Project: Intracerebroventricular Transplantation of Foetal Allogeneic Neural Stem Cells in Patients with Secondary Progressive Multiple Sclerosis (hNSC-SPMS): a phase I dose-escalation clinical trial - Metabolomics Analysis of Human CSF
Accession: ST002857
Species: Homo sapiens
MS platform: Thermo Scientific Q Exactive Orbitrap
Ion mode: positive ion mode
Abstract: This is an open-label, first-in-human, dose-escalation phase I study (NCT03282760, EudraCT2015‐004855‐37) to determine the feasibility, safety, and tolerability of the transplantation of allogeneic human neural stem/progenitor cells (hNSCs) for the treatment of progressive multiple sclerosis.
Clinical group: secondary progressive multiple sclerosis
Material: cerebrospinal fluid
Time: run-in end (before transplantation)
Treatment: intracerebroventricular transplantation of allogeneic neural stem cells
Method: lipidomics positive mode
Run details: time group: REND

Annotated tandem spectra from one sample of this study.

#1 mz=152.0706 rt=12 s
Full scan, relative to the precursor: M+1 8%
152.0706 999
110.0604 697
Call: Ion formula C8H10NO2+; adduct and structure open.
Assigned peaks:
- 110.0604 C6H8NO+ (C2H2O lost)
- 152.0706 precursor

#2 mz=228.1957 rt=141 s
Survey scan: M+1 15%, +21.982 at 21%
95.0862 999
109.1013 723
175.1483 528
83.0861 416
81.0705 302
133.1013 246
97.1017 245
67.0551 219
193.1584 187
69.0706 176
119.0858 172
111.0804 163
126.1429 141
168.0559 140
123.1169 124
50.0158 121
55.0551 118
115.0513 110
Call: Ion formula C13H26NO2+; adduct and structure open.
Assigned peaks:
- 50.0158 C4H2+•
- 55.0551 C4H7+ (C9H19NO2 lost)
- 67.0551 C5H7+ (C8H19NO2 lost)
- 69.0706 C5H9+ (C8H17NO2 lost)
- 81.0705 C6H9+ (C7H17NO2 lost)
- 83.0861 C6H11+ (C7H15NO2 lost)
- 95.0862 C7H11+ (C6H15NO2 lost)
- 97.1017 C7H13+ (C6H13NO2 lost)
- 109.1013 C8H13+ (C5H13NO2 lost)
- 111.0804 C7H11O+ (C6H15NO lost)
- 119.0858 C9H11+ (C4H15NO2 lost)
- 123.1169 C9H15+ (C4H11NO2 lost)
- 133.1013 C10H13+ (C3H13NO2 lost)
- 175.1483 C13H19+ (2 H2O + NH3 lost)
- 193.1584 C13H21O+ (H2O + NH3 lost)

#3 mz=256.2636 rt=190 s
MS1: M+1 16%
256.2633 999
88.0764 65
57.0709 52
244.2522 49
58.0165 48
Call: Ion formula C16H34NO+; adduct and structure open.
Assigned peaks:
- 57.0709 C4H9+ (C12H25NO lost)
- 88.0764 C4H10NO+ (C12H24 lost)
- 256.2633 precursor
Chance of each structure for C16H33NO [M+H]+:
- 4-Dodecylmorpholine, CCCCCCCCCCCCN1CCOCC1: 0.20
- not listed: 0.80

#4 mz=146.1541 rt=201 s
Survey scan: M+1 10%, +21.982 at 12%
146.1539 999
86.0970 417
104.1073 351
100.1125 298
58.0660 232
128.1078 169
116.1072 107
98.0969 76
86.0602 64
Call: C8H20NO+; most likely C8H19NO as [M+H]+. No structure assigned.
Assigned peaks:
- 58.0660 C3H8N+ (C5H12O lost)
- 86.0970 C5H12N+ (C3H8O lost)
- 98.0969 C6H12N+ (C2H8O lost)
- 100.1125 C6H14N+ (C2H6O lost)
- 104.1073 C5H14NO+ (C3H6 lost)
- 116.1072 C6H14NO+ (C2H6 lost)
- 146.1539 precursor

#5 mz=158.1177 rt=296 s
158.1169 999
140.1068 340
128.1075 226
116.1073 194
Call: Ion formula C8H16NO2+; adduct and structure open.
Assigned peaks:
- 116.1073 C6H14NO+ (C2H2O lost)
- 128.1075 C7H14NO+ (CH2O lost)
- 140.1068 C8H14NO+ (H2O lost)
- 158.1169 precursor
